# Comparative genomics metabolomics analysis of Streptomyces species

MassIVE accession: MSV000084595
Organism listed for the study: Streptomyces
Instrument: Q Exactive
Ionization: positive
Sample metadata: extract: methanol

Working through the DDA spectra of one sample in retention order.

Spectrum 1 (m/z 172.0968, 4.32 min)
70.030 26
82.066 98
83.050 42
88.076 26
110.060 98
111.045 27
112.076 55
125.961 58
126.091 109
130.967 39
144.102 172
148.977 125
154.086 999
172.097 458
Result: Likely formula C8H13NO3 ([M+H]+, ion C8H14NO3+). Confidence 0.84.
Peak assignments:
- 82.066 C5H8N+
- 83.050 C5H7O+
- 110.060 C6H8NO+
- 112.076 C6H10NO+
- 126.091 C7H12NO+
- 144.102 C7H14NO2+
- 154.086 C8H12NO2+
- 172.097 C8H14NO3+ precursor

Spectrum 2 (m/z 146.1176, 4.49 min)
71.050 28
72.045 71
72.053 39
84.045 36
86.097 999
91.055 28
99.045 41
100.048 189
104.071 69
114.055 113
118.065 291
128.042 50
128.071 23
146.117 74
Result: Ion formula C7H16NO2+; adduct and structure open. Class: Carboxylic acids and derivatives. Confidence 1.00.
Peak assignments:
- 72.045 C3H6NO+
- 86.097 C5H12N+
- 104.071 C4H10NO2+
- 146.117 C7H16NO2+ precursor

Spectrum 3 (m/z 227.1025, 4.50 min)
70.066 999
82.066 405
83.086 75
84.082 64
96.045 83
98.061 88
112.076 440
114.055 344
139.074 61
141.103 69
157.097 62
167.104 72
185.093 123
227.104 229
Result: Ion formula C10H15N2O4+; adduct and structure open. Class: Carboxylic acids and derivatives. Confidence 0.99.
Peak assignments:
- 70.066 C4H8N+
- 82.066 C5H8N+
- 83.086 C6H11+
- 84.082 C5H10N+
- 96.045 C5H6NO+
- 98.061 C5H8NO+
- 112.076 C6H10NO+
- 114.055 C5H8NO2+
- 141.103 C7H13N2O+
- 157.097 C7H13N2O2+
- 185.093 C8H13N2O3+
- 227.104 C10H15N2O4+ precursor

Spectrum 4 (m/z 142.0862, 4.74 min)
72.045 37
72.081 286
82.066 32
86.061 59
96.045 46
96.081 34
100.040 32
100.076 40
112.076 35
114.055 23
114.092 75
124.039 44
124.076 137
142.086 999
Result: Ion formula C7H12NO2+; adduct and structure open. Confidence 0.99.
Peak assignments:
- 72.045 C3H6NO+
- 72.081 C4H10N+
- 82.066 C5H8N+
- 86.061 C4H8NO+
- 96.045 C5H6NO+
- 96.081 C6H10N+
- 100.040 C4H6NO2+
- 100.076 C5H10NO+
- 112.076 C6H10NO+
- 114.055 C5H8NO2+
- 114.092 C6H12NO+
- 124.076 C7H10NO+
- 142.086 C7H12NO2+ precursor

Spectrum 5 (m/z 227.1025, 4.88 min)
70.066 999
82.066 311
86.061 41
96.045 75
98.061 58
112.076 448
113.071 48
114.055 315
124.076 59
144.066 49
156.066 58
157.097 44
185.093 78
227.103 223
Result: Ion formula C10H15N2O4+; adduct and structure open. Confidence 0.99.
Peak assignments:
- 70.066 C4H8N+
- 82.066 C5H8N+
- 86.061 C4H8NO+
- 96.045 C5H6NO+
- 98.061 C5H8NO+
- 112.076 C6H10NO+
- 113.071 C5H9N2O+
- 114.055 C5H8NO2+
- 124.076 C7H10NO+
- 144.066 C6H10NO3+
- 156.066 C7H10NO3+
- 157.097 C7H13N2O2+
- 185.093 C8H13N2O3+
- 227.103 C10H15N2O4+ precursor

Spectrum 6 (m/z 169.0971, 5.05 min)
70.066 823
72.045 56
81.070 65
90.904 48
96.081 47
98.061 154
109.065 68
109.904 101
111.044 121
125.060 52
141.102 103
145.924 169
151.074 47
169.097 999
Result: Ion formula C8H13N2O2+; adduct and structure open. Class: Carboxylic acids and derivatives. Confidence 1.00.
Peak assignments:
- 70.066 C4H8N+
- 72.045 C3H6NO+
- 81.070 C6H9+
- 96.081 C6H10N+
- 98.061 C5H8NO+
- 109.065 C7H9O+
- 111.044 C6H7O2+
- 125.060 C7H9O2+
- 141.102 C7H13N2O+
- 169.097 C8H13N2O2+ precursor

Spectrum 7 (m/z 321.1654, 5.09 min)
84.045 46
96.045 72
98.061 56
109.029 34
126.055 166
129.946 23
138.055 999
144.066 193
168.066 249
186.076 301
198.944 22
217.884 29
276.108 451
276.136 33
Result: Ion formula C13H25N2O7+; adduct and structure open. Class: Organooxygen compounds. Confidence 1.00.
Peak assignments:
- 84.045 C4H6NO+
- 96.045 C5H6NO+
- 98.061 C5H8NO+
- 126.055 C6H8NO2+
- 138.055 C7H8NO2+
- 144.066 C6H10NO3+
- 168.066 C8H10NO3+
- 186.076 C8H12NO4+
- 276.108 C11H18NO7+

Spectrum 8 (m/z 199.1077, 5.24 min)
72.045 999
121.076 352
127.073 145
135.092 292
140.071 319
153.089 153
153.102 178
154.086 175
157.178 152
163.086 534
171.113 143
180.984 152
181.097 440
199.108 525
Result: Ion formula C9H15N2O3+; adduct and structure open. Confidence 0.98.
Chance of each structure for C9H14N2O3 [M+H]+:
- 23% 2-Methyl-3-(2',3',4'-trihydroxybutyl)pyrazine, Cc1nccnc1CC(O)C(O)CO
- 77% something else
Peak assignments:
- 72.045 C3H6NO+
- 121.076 C7H9N2+
- 135.092 C8H11N2+
- 140.071 C7H10NO2+
- 153.102 C8H13N2O+
- 154.086 C8H12NO2+
- 163.086 C9H11N2O+
- 171.113 C8H15N2O2+
- 181.097 C9H13N2O2+
- 199.108 C9H15N2O3+ precursor

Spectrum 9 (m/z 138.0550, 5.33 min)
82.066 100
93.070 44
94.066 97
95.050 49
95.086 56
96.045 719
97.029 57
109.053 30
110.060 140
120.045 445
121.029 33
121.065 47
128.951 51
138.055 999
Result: Ion formula C7H8NO2+; adduct and structure open. Confidence 0.99.
Peak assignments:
- 82.066 C5H8N+
- 94.066 C6H8N+
- 95.050 C6H7O+
- 96.045 C5H6NO+
- 97.029 C5H5O2+
- 110.060 C6H8NO+
- 120.045 C7H6NO+
- 121.029 C7H5O2+
- 138.055 C7H8NO2+ precursor

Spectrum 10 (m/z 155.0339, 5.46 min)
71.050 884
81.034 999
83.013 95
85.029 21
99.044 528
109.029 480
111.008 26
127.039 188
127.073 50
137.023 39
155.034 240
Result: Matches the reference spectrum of patulin. Formula C7H6O4, ion [M+H]+, structure O=C1C=C2C(=CCOC2O)O1. Belongs to Pyrans.
Peak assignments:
- 71.050 C4H7O+
- 81.034 C5H5O+
- 83.013 C4H3O2+
- 85.029 C4H5O2+
- 99.044 C5H7O2+
- 109.029 C6H5O2+
- 111.008 C5H3O3+
- 127.039 C6H7O3+
- 137.023 C7H5O3+
- 155.034 C7H7O4+ precursor

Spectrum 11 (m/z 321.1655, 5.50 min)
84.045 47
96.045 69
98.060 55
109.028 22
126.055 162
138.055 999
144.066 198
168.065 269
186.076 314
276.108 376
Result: Ion formula C13H25N2O7+; adduct and structure open. Class: Organooxygen compounds. Confidence 1.00.
Peak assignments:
- 84.045 C4H6NO+
- 96.045 C5H6NO+
- 98.060 C5H8NO+
- 126.055 C6H8NO2+
- 138.055 C7H8NO2+
- 144.066 C6H10NO3+
- 168.065 C8H10NO3+
- 186.076 C8H12NO4+
- 276.108 C11H18NO7+

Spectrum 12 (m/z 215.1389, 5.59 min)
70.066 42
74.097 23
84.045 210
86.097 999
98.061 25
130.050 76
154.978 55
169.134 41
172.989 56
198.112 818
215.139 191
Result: Likely formula C10H18N2O3 ([M+H]+, ion C10H19N2O3+). Class: Carboxylic acids and derivatives. Confidence 0.97.
Chance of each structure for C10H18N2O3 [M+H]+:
- 13% 2-amino-5-oxo-5-piperidin-1-ylpentanoic acid, NC(CCC(=O)N1CCCCC1)C(=O)O (in silico)
- 87% something else
Peak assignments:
- 70.066 C4H8N+
- 84.045 C4H6NO+
- 86.097 C5H12N+
- 130.050 C5H8NO3+
- 169.134 C9H17N2O+
- 198.112 C10H16NO3+
- 215.139 C10H19N2O3+ precursor

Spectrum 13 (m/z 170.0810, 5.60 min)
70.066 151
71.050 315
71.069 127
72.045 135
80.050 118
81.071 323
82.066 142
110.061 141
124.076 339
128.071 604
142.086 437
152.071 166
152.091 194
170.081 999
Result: Ion formula C8H12NO3+; adduct and structure open. Confidence 0.99.
Peak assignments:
- 70.066 C4H8N+
- 71.050 C4H7O+
- 72.045 C3H6NO+
- 80.050 C5H6N+
- 81.071 C6H9+
- 82.066 C5H8N+
- 110.061 C6H8NO+
- 124.076 C7H10NO+
- 128.071 C6H10NO2+
- 142.086 C7H12NO2+
- 152.071 C8H10NO2+
- 170.081 C8H12NO3+ precursor

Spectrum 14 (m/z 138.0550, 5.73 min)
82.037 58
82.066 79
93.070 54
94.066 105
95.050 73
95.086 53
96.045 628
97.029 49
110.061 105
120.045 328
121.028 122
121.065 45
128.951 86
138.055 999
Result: Ion formula C7H8NO2+; adduct and structure open. Confidence 1.00.
Peak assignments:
- 82.066 C5H8N+
- 94.066 C6H8N+
- 95.050 C6H7O+
- 96.045 C5H6NO+
- 97.029 C5H5O2+
- 110.061 C6H8NO+
- 120.045 C7H6NO+
- 121.028 C7H5O2+
- 138.055 C7H8NO2+ precursor

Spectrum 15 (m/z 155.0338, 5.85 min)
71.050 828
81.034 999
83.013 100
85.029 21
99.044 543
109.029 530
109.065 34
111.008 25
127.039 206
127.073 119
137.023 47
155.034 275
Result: C7H6O4, seen as [M+H]+. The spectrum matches patulin, O=C1C=C2C(=CCOC2O)O1 (MSI level 2). Stereochemistry is not determined.
Peak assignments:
- 71.050 C4H7O+
- 81.034 C5H5O+
- 83.013 C4H3O2+
- 85.029 C4H5O2+
- 99.044 C5H7O2+
- 109.029 C6H5O2+
- 111.008 C5H3O3+
- 127.039 C6H7O3+
- 137.023 C7H5O3+
- 155.034 C7H7O4+ precursor

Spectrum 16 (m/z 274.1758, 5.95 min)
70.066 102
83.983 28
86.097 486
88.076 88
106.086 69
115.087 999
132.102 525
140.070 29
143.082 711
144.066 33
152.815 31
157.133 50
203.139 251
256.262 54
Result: Likely formula C12H23N3O4 ([M+H]+, ion C12H24N3O4+). Confidence 0.99.
Chance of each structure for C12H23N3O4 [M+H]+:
- 19% Ala-Ala-Leu, CC(C)CC(NC(=O)C(C)NC(=O)C(C)N)C(=O)O
- 14% Ala-Ala-Ile, CCC(C)C(NC(=O)C(C)NC(=O)C(C)N)C(=O)O
- 67% something else
Peak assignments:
- 70.066 C4H8N+
- 86.097 C5H12N+
- 88.076 C4H10NO+
- 106.086 C4H12NO2+
- 115.087 C5H11N2O+
- 132.102 C6H14NO2+
- 143.082 C6H11N2O2+
- 157.133 C8H17N2O+
- 203.139 C9H19N2O3+

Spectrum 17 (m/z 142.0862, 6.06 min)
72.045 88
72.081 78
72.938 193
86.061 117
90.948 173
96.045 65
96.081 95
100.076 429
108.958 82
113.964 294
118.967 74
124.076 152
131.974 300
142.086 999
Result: Ion formula C7H12NO2+; adduct and structure open. Confidence 0.93.
Peak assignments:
- 72.045 C3H6NO+
- 72.081 C4H10N+
- 86.061 C4H8NO+
- 96.045 C5H6NO+
- 96.081 C6H10N+
- 100.076 C5H10NO+
- 124.076 C7H10NO+
- 142.086 C7H12NO2+ precursor

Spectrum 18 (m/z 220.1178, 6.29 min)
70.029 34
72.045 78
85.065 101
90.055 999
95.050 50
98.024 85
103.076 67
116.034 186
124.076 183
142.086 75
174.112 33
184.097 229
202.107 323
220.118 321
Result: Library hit: pantothenic acid; C9H17NO5; [M+H]+; CC(C)(CO)C(O)C(=O)NCCC(=O)O. Regioisomers cannot be ruled out by MS2. (Organic oxygen compounds / Organooxygen compounds).
Peak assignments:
- 70.029 C3H4NO+
- 72.045 C3H6NO+
- 85.065 C5H9O+
- 90.055 C3H8NO2+
- 95.050 C6H7O+
- 98.024 C4H4NO2+
- 103.076 C5H11O2+ (piece *C(O)C(C)(C)CO)
- 116.034 C4H6NO3+ (piece *C(=O)NCCC(=O)O)
- 124.076 C7H10NO+
- 142.086 C7H12NO2+
- 174.112 C8H16NO3+
- 184.097 C9H14NO3+
- 202.107 C9H16NO4+
- 220.118 C9H18NO5+ precursor

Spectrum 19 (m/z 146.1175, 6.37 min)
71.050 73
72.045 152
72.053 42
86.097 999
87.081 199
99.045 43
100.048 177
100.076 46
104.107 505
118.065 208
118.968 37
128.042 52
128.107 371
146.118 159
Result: Ion formula C7H16NO2+; adduct and structure open. Confidence 1.00.
Peak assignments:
- 71.050 C4H7O+
- 72.045 C3H6NO+
- 86.097 C5H12N+
- 87.081 C5H11O+
- 100.076 C5H10NO+
- 104.107 C5H14NO+
- 128.107 C7H14NO+
- 146.118 C7H16NO2+ precursor

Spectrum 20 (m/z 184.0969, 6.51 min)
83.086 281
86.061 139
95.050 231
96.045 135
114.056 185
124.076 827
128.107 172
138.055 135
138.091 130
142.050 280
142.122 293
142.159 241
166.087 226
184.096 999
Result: Ion formula C9H14NO3+; adduct and structure open. Confidence 0.99.
Peak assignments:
- 83.086 C6H11+
- 86.061 C4H8NO+
- 95.050 C6H7O+
- 96.045 C5H6NO+
- 114.056 C5H8NO2+
- 124.076 C7H10NO+
- 128.107 C7H14NO+
- 138.055 C7H8NO2+
- 138.091 C8H12NO+
- 142.050 C6H8NO3+
- 166.087 C9H12NO2+
- 184.096 C9H14NO3+ precursor

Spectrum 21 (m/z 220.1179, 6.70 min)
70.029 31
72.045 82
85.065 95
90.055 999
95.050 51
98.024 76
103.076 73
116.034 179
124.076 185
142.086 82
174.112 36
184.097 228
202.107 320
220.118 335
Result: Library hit: pantothenic acid; C9H17NO5; [M+H]+; CC(C)(CO)C(O)C(=O)NCCC(=O)O. Isomers are not excluded. Belongs to Organic oxygen compounds / Organooxygen compounds.
Peak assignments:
- 70.029 C3H4NO+
- 72.045 C3H6NO+
- 85.065 C5H9O+
- 90.055 C3H8NO2+
- 95.050 C6H7O+
- 98.024 C4H4NO2+
- 103.076 C5H11O2+ (piece *C(O)C(C)(C)CO)
- 116.034 C4H6NO3+ (piece *C(=O)NCCC(=O)O)
- 124.076 C7H10NO+
- 142.086 C7H12NO2+
- 174.112 C8H16NO3+
- 184.097 C9H14NO3+
- 202.107 C9H16NO4+
- 220.118 C9H18NO5+ precursor

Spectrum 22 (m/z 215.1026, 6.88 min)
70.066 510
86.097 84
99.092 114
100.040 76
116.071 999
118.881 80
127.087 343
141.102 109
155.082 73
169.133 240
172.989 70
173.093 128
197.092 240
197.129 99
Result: Likely formula C9H14N2O4 ([M+H]+, ion C9H15N2O4+). Class: Carboxylic acids and derivatives. Confidence 0.96.
Chance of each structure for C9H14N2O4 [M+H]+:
- 11% 1-(2-acetamidoacetyl)pyrrolidine-2-carboxylic acid, CC(=O)NCC(=O)N1CCCC1C(=O)O
- 89% something else
Peak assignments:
- 70.066 C4H8N+
- 86.097 C5H12N+
- 99.092 C5H11N2+
- 100.040 C4H6NO2+
- 116.071 C5H10NO2+
- 127.087 C6H11N2O+
- 141.102 C7H13N2O+
- 155.082 C7H11N2O2+
- 173.093 C7H13N2O3+
- 197.092 C9H13N2O3+

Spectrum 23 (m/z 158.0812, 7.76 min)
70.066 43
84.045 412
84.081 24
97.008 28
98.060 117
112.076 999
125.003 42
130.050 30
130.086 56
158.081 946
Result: Ion formula C7H12NO3+; adduct and structure open. Class: Carboxylic acids and derivatives. Confidence 1.00.
Chance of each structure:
- 10% 2-(ethylamino)pentanedioic acid, CCNC(CCC(=O)O)C(=O)O as [M+H-H2O]+
- 6% 1-ethyl-5-oxopyrrolidine-2-carboxylic acid, CCN1C(=O)CCC1C(=O)O as [M+H]+
- 84% something else
Peak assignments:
- 70.066 C4H8N+
- 84.045 C4H6NO+
- 98.060 C5H8NO+
- 112.076 C6H10NO+
- 130.086 C6H12NO2+
- 158.081 C7H12NO3+ precursor

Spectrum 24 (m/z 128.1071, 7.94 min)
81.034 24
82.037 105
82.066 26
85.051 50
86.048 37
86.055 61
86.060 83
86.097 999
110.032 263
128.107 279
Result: Ion formula C7H14NO+; adduct and structure open. Confidence 1.00.
Peak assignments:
- 86.060 C4H8NO+
- 86.097 C5H12N+
- 128.107 C7H14NO+ precursor

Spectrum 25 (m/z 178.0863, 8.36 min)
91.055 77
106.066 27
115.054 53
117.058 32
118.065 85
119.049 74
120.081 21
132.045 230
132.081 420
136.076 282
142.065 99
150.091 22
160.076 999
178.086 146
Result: Ion formula C10H12NO2+; adduct and structure open. Confidence 1.00.
Peak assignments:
- 91.055 C7H7+
- 115.054 C9H7+
- 118.065 C8H8N+
- 119.049 C8H7O+
- 132.045 C8H6NO+
- 132.081 C9H10N+
- 136.076 C8H10NO+
- 142.065 C10H8N+
- 160.076 C10H10NO+
- 178.086 C10H12NO2+ precursor

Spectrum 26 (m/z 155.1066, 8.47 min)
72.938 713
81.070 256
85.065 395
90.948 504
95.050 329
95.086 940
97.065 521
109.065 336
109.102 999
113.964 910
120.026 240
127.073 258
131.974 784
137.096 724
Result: Ion formula C9H15O2+; adduct and structure open. Possibly formed in the source. Confidence 1.00.
Peak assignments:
- 81.070 C6H9+
- 85.065 C5H9O+
- 95.050 C6H7O+
- 95.086 C7H11+
- 97.065 C6H9O+
- 109.065 C7H9O+
- 109.102 C8H13+
- 137.096 C9H13O+

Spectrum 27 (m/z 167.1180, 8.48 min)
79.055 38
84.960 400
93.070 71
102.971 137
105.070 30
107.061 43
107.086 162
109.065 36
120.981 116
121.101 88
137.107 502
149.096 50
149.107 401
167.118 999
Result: Ion formula C9H15N2O+; adduct and structure open. Confidence 0.99.
Peak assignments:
- 79.055 C6H7+
- 93.070 C7H9+
- 105.070 C8H9+
- 107.061 C6H7N2+
- 107.086 C8H11+
- 109.065 C7H9O+
- 137.107 C8H13N2+
- 149.107 C9H13N2+
- 167.118 C9H15N2O+ precursor

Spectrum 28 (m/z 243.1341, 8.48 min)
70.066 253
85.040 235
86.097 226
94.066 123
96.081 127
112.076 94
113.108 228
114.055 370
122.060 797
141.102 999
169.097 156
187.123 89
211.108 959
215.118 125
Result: Likely formula C11H18N2O4 ([M+H]+, ion C11H19N2O4+). Confidence 0.84.
Peak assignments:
- 70.066 C4H8N+
- 85.040 C3H5N2O+
- 86.097 C5H12N+
- 94.066 C6H8N+
- 96.081 C6H10N+
- 112.076 C6H10NO+
- 113.108 C6H13N2+
- 114.055 C5H8NO2+
- 122.060 C7H8NO+
- 141.102 C7H13N2O+
- 169.097 C8H13N2O2+
- 211.108 C10H15N2O3+

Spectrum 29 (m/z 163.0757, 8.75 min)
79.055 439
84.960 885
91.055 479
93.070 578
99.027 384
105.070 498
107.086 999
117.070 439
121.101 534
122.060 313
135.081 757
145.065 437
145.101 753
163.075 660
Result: Ion formula C10H11O2+; adduct and structure open. Confidence 1.00.
Peak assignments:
- 79.055 C6H7+
- 91.055 C7H7+
- 93.070 C7H9+
- 105.070 C8H9+
- 107.086 C8H11+
- 117.070 C9H9+
- 135.081 C9H11O+
- 145.065 C10H9O+
- 163.075 C10H11O2+ precursor

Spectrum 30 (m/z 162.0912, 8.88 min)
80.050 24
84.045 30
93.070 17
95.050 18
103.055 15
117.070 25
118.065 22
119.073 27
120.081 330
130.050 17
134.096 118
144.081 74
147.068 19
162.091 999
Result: Ion formula C10H12NO+; adduct and structure open. Confidence 1.00.
Peak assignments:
- 80.050 C5H6N+
- 84.045 C4H6NO+
- 93.070 C7H9+
- 95.050 C6H7O+
- 103.055 C8H7+
- 117.070 C9H9+
- 118.065 C8H8N+
- 120.081 C8H10N+
- 134.096 C9H12N+
- 144.081 C10H10N+
- 162.091 C10H12NO+ precursor

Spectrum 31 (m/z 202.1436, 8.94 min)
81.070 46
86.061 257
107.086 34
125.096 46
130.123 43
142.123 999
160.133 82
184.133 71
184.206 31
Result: Likely formula C10H19NO3 ([M+H]+, ion C10H20NO3+). Confidence 0.86.
Peak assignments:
- 81.070 C6H9+
- 86.061 C4H8NO+
- 125.096 C8H13O+
- 130.123 C7H16NO+
- 142.123 C8H16NO+
- 160.133 C8H18NO2+
- 184.133 C10H18NO2+

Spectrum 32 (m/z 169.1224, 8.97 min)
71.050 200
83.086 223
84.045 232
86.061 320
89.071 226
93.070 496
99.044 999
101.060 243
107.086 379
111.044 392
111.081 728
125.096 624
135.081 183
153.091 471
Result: Likely formula C10H16O2 ([M+H]+, ion C10H17O2+). Confidence 0.93.
Peak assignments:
- 71.050 C4H7O+
- 83.086 C6H11+
- 93.070 C7H9+
- 99.044 C5H7O2+
- 101.060 C5H9O2+
- 107.086 C8H11+
- 111.044 C6H7O2+
- 111.081 C7H11O+
- 125.096 C8H13O+
- 135.081 C9H11O+
- 153.091 C9H13O2+

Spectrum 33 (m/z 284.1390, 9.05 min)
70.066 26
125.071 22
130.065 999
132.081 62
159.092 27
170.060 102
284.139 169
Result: Level 2: cyclo(L-Trp-L-Pro) | C16H17N3O2 | [M+H]+ | c1(CC2NC(=O)C3CCCN3C2=O)c[nH]c2ccccc12.
Peak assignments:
- 70.066 C4H8N+ pyrrolinium (proline/pyrrolidine immonium)
- 125.071 C6H9N2O+
- 130.065 C9H8N+ indolylmethyl (quinolinium)
- 132.081 C9H10N+ (piece *Cc1c[nH]c2ccccc12)
- 159.092 C10H11N2+ tryptophan immonium
- 170.060 C11H8NO+
- 284.139 C16H18N3O2+ precursor

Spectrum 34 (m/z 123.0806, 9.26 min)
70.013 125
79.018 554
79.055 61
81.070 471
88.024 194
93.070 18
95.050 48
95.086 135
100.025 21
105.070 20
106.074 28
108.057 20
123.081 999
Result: Likely formula C8H10O ([M+H]+, ion C8H11O+). Confidence 1.00.
Chance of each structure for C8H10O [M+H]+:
- 3% 4-Ethylphenol, CCc1ccc(O)cc1
- 3% 1-Phenylethanol, CC(O)c1ccccc1
- 3% 2-Methylbenzyl alcohol, Cc1ccccc1CO
- 3% 2,6-Xylenol, Cc1cccc(C)c1O
- 88% something else
Peak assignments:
- 79.018 C5H3O+
- 79.055 C6H7+
- 81.070 C6H9+
- 95.050 C6H7O+
- 95.086 C7H11+
- 123.081 C8H11O+ precursor

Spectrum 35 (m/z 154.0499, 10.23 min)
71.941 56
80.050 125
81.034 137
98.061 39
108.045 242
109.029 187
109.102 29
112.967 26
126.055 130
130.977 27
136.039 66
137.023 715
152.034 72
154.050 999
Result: Likely formula C7H7NO3 ([M+H]+, ion C7H8NO3+). Confidence 0.76.
Peak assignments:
- 80.050 C5H6N+
- 81.034 C5H5O+
- 98.061 C5H8NO+
- 108.045 C6H6NO+
- 109.029 C6H5O2+
- 126.055 C6H8NO2+
- 136.039 C7H6NO2+
- 137.023 C7H5O3+
- 154.050 C7H8NO3+ precursor

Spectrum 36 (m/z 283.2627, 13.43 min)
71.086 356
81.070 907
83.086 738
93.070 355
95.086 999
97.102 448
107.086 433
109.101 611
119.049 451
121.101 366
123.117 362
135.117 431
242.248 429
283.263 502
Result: Tentative: FA 18:1 (C18H34O2, [M+H]+). Double-bond position and branching are not determined. (fatty acid).
Peak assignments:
- 71.086 C5H11+
- 81.070 C6H9+
- 83.086 C6H11+
- 93.070 C7H9+
- 95.086 C7H11+
- 97.102 C7H13+
- 107.086 C8H11+
- 109.101 C8H13+
- 121.101 C9H13+
- 123.117 C9H15+
- 135.117 C10H15+
- 283.263 C18H35O2+ precursor
